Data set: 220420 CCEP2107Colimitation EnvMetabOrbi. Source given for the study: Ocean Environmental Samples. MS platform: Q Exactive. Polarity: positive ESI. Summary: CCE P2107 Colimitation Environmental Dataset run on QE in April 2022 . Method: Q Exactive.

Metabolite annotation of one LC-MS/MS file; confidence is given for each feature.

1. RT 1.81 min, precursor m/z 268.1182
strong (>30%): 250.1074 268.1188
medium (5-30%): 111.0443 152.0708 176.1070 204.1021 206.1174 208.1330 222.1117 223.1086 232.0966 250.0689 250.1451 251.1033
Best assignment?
C13H18NO5+; most likely C13H17NO5 as [M+H]+. No structure assigned. Confidence 0.92.
Peak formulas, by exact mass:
111.0443: C6H7O2+
152.0708: C8H10NO2+
176.1070: C11H14NO+
204.1021: C12H14NO2+
206.1174: C12H16NO2+
232.0966: C13H14NO3+
250.1074: C13H16NO4+
268.1188: precursor

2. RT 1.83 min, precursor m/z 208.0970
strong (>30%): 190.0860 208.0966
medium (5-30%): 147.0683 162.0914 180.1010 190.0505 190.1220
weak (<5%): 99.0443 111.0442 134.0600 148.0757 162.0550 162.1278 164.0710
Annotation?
Composition C11H14NO3+; not identified further. Confidence 1.00.
Peak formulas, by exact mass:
99.0443: C5H7O2+
111.0442: C6H7O2+
134.0600: C8H8NO+
147.0683: C9H9NO+•
148.0757: C9H10NO+
162.0550: C9H8NO2+
162.0914: C10H12NO+
164.0710: C9H10NO2+
190.0860: C11H12NO2+
208.0966: precursor

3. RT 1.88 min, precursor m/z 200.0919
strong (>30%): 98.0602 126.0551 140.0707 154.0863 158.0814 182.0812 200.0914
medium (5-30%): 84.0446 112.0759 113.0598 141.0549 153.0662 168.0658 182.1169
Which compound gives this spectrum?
Composition C9H14NO4+; not identified further. Confidence 1.00.
Peak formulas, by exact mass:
84.0446: C4H6NO+
98.0602: C5H8NO+
112.0759: C6H10NO+
113.0598: C6H9O2+
126.0551: C6H8NO2+
140.0707: C7H10NO2+
141.0549: C7H9O3+
154.0863: C8H12NO2+
158.0814: C7H12NO3+
168.0658: C8H10NO3+
182.0812: C9H12NO3+
200.0914: precursor

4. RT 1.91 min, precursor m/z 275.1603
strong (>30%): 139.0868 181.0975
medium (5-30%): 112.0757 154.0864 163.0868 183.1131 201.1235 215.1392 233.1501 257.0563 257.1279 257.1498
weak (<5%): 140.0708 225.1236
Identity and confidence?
Composition C12H23N2O5+; not identified further. Confidence 0.95.
Peak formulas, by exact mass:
112.0757: C6H10NO+
139.0868: C7H11N2O+
140.0708: C7H10NO2+
154.0864: C8H12NO2+
163.0868: C9H11N2O+
181.0975: C9H13N2O2+
183.1131: C9H15N2O2+
201.1235: C9H17N2O3+
215.1392: C10H19N2O3+
233.1501: C10H21N2O4+
257.1498: C12H21N2O4+

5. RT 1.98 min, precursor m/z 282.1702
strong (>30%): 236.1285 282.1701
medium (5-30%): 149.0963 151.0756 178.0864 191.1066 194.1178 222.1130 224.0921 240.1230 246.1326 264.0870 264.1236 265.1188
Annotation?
Composition C15H24NO4+; not identified further. Confidence 1.00.
Peak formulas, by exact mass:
149.0963: C10H13O+
151.0756: C9H11O2+
178.0864: C10H12NO2+
191.1066: C12H15O2+
194.1178: C11H16NO2+
222.1130: C12H16NO3+
224.0921: C11H14NO4+
236.1285: C13H18NO3+
240.1230: C12H18NO4+
282.1701: precursor

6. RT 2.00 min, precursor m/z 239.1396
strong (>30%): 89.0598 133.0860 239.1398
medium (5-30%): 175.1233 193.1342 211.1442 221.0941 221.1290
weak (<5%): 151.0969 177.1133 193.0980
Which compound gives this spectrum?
C12H19N2O3+; most likely C12H18N2O3 as [M+H]+. No structure assigned. Confidence 0.84.
Candidates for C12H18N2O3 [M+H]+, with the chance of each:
Secobarbital, C=CCC1(C(C)CCC)C(O)=NC(=O)N=C1O (0.15)
other (0.85)
Peak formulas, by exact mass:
175.1233: C11H15N2+
193.1342: C11H17N2O+
211.1442: C11H19N2O2+
221.1290: C12H17N2O2+
239.1398: precursor

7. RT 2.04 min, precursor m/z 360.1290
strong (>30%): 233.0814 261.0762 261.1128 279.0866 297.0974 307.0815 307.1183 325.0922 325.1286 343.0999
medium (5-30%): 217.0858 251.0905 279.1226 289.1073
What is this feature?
C15H22NO9+; most likely C15H18O9 as [M+NH4]+. No structure assigned. Confidence 0.99.
Peak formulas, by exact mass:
217.0858: C13H13O3+
233.0814: C13H13O4+
261.0762: C14H13O5+
279.0866: C14H15O6+
297.0974: C14H17O7+
307.0815: C15H15O7+
325.0922: C15H17O8+

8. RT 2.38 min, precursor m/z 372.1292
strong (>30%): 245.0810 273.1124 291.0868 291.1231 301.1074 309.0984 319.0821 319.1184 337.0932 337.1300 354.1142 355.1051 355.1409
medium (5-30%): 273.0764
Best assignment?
Composition C16H22NO9+; not identified further. Confidence 1.00.
Peak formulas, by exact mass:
245.0810: C14H13O4+
273.0764: C15H13O5+
291.0868: C15H15O6+
309.0984: C15H17O7+
319.0821: C16H15O7+
337.0932: C16H17O8+

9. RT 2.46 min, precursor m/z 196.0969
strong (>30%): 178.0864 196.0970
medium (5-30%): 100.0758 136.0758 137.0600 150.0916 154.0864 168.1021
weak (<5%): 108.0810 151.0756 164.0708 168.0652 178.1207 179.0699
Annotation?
Composition C10H14NO3+; not identified further. Confidence 0.99.
Peak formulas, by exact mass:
100.0758: C5H10NO+
108.0810: C7H10N+
136.0758: C8H10NO+
137.0600: C8H9O2+
150.0916: C9H12NO+
151.0756: C9H11O2+
154.0864: C8H12NO2+
164.0708: C9H10NO2+
168.0652: C8H10NO3+
168.1021: C9H14NO2+
178.0864: C10H12NO2+
179.0699: C10H11O3+
196.0970: precursor

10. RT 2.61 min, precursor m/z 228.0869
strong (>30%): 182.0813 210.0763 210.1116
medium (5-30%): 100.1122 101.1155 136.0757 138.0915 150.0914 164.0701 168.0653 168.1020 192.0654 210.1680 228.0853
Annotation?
C10H14NO5+; most likely C10H13NO5 as [M+H]+. No structure assigned. Confidence 0.92.
Peak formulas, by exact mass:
136.0757: C8H10NO+
138.0915: C8H12NO+
150.0914: C9H12NO+
164.0701: C9H10NO2+
168.0653: C8H10NO3+
182.0813: C9H12NO3+
192.0654: C10H10NO3+
210.0763: C10H12NO4+
228.0853: precursor

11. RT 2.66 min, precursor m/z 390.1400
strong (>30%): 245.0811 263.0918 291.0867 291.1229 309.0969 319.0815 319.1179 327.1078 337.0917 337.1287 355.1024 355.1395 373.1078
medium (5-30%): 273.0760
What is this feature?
C16H24NO10+; most likely C16H20O10 as [M+NH4]+. No structure assigned. Confidence 0.99.
Peak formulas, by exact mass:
245.0811: C14H13O4+
263.0918: C14H15O5+
273.0760: C15H13O5+
291.0867: C15H15O6+
309.0969: C15H17O7+
319.0815: C16H15O7+
327.1078: C15H19O8+
337.0917: C16H17O8+
355.1024: C16H19O9+

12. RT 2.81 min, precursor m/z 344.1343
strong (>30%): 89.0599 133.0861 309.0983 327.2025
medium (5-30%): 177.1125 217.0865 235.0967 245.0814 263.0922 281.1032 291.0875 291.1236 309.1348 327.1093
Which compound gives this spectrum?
Composition C15H22NO8+; not identified further. Confidence 1.00.
Peak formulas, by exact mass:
89.0599: C4H9O2+
177.1125: C8H17O4+
217.0865: C13H13O3+
235.0967: C13H15O4+
245.0814: C14H13O4+
263.0922: C14H15O5+
281.1032: C14H17O6+
291.0875: C15H15O6+
309.0983: C15H17O7+
